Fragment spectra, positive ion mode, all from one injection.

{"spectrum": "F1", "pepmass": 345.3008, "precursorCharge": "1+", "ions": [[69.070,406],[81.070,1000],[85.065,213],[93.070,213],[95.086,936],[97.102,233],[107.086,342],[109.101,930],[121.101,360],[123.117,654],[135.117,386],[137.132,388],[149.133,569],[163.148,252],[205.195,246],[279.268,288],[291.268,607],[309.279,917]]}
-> Likely formula C20H40O4 ([M+H]+, ion C20H41O4+). Confidence 0.88. RT = 7.0 min.
Fragment ions: 309.279 C20H37O2+; 291.268 C20H35O+; 279.268 C19H35O+; 163.148 C12H19+; 149.133 C11H17+; 137.132 C10H17+; 135.117 C10H15+; 123.117 C9H15+; 121.101 C9H13+; 109.101 C8H13+; 107.086 C8H11+; 97.102 C7H13+; 95.086 C7H11+; 93.070 C7H9+; 85.065 C5H9O+; 81.070 C6H9+; 69.070 C5H9+

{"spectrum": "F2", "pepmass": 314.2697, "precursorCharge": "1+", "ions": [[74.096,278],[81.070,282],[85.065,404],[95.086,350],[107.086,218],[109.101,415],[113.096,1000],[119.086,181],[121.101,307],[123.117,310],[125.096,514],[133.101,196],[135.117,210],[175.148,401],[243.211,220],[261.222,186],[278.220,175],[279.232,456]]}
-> The ion is C18H36NO3+. Confidence 0.99. RT = 6.5 min.
Fragment ions: 279.232 C18H31O2+; 261.222 C18H29O+; 243.211 C18H27+; 135.117 C10H15+; 133.101 C10H13+; 125.096 C8H13O+; 123.117 C9H15+; 121.101 C9H13+; 119.086 C9H11+; 113.096 C7H13O+; 109.101 C8H13+; 107.086 C8H11+; 95.086 C7H11+; 85.065 C5H9O+; 81.070 C6H9+

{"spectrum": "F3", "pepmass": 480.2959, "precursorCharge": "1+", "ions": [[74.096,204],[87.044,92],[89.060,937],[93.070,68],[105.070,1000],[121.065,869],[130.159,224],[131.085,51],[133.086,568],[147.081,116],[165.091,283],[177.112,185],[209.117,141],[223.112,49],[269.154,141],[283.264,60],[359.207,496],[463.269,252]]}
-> The ion is C26H42NO7+. Confidence 0.93. RT = 7.0 min.
Fragment ions: 463.269 C26H39O7+; 359.207 C18H31O7+; 283.264 C18H35O2+; 223.112 C16H15O+; 209.117 C12H17O3+; 165.091 C10H13O2+; 147.081 C10H11O+; 131.085 C10H11+; 121.065 C8H9O+; 105.070 C8H9+; 93.070 C7H9+; 87.044 C4H7O2+

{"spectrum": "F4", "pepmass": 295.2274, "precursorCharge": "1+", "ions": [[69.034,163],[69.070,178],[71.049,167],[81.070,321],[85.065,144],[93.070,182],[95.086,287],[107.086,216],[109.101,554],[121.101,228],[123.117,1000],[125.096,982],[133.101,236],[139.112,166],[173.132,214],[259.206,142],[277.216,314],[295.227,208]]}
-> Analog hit: FA 18:4;O | [M+H]+ | delta +2.0157 | +H2. That gives C18H30O3 ([M+H]+). The formula is firmer than the structure. RT = 6.8 min.
Fragment ions: 295.227 precursor; 277.216 C18H29O2+; 259.206 C18H27O+; 139.112 C9H15O+; 133.101 C10H13+; 125.096 C8H13O+; 123.117 C9H15+; 121.101 C9H13+; 109.101 C8H13+; 107.086 C8H11+; 95.086 C7H11+; 93.070 C7H9+; 85.065 C5H9O+; 81.070 C6H9+; 71.049 C4H7O+; 69.070 C5H9+; 69.034 C4H5O+

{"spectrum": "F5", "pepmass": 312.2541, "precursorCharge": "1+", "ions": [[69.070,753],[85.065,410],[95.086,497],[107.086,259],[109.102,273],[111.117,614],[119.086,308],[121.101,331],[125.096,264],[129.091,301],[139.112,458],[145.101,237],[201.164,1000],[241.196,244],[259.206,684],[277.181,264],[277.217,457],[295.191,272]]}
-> The ion is C18H34NO3+. Confidence 0.94. RT = 7.4 min.
Fragment ions: 277.217 C18H29O2+; 259.206 C18H27O+; 241.196 C18H25+; 201.164 C15H21+; 145.101 C11H13+; 139.112 C9H15O+; 129.091 C7H13O2+; 125.096 C8H13O+; 121.101 C9H13+; 119.086 C9H11+; 111.117 C8H15+; 109.102 C8H13+; 107.086 C8H11+; 95.086 C7H11+; 85.065 C5H9O+; 69.070 C5H9+

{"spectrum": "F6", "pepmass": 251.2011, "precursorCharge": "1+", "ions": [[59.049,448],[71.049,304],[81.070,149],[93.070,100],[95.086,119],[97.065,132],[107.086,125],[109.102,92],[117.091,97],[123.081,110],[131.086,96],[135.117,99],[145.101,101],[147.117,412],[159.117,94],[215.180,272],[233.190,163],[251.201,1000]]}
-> The ion is C16H27O2+. Confidence 1.00. RT = 7.3 min.
Fragment ions: 251.201 precursor; 233.190 C16H25O+; 215.180 C16H23+; 147.117 C11H15+; 135.117 C10H15+; 131.086 C10H11+; 123.081 C8H11O+; 117.091 C6H13O2+; 109.102 C8H13+; 107.086 C8H11+; 97.065 C6H9O+; 95.086 C7H11+; 93.070 C7H9+; 81.070 C6H9+; 71.049 C4H7O+; 59.049 C3H7O+

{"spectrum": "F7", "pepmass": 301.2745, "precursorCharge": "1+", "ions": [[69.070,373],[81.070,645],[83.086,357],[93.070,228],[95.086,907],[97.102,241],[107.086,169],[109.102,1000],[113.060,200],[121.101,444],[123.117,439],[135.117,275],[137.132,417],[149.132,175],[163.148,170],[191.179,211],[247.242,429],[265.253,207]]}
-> Level 3: related to MG 18:1, with -C3H4O (-56.0262 Da). Formula C18H36O3, [M+H]+. The link is tentative. RT = 6.7 min.
Fragment ions: 265.253 C18H33O+; 247.242 C18H31+; 163.148 C12H19+; 149.132 C11H17+; 137.132 C10H17+; 135.117 C10H15+; 123.117 C9H15+; 121.101 C9H13+; 109.102 C8H13+; 107.086 C8H11+; 97.102 C7H13+; 95.086 C7H11+; 93.070 C7H9+; 83.086 C6H11+; 81.070 C6H9+; 69.070 C5H9+

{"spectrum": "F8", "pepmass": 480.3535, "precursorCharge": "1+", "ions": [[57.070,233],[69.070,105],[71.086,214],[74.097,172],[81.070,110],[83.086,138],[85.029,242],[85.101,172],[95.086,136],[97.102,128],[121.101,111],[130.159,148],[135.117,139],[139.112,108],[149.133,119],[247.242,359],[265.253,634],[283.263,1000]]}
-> Likely formula C24H46O8 ([M+NH4]+, ion C24H50NO8+). Confidence 0.97. RT = 7.0 min.
Fragment ions: 283.263 C18H35O2+; 247.242 C18H31+; 149.133 C11H17+; 139.112 C9H15O+; 135.117 C10H15+; 121.101 C9H13+; 97.102 C7H13+; 95.086 C7H11+; 85.101 C6H13+; 85.029 C4H5O2+; 83.086 C6H11+; 81.070 C6H9+; 71.086 C5H11+; 69.070 C5H9+; 57.070 C4H9+

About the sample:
Organism listed for the study: Cyanobacteria
Acquired on: Q Exactive
Study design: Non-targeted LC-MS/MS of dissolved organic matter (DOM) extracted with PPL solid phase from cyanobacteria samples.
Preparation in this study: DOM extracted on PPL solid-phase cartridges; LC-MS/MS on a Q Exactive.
Extract: PPL solid phase extraction
Material: dissolved organic matter PPL extract
Dataset: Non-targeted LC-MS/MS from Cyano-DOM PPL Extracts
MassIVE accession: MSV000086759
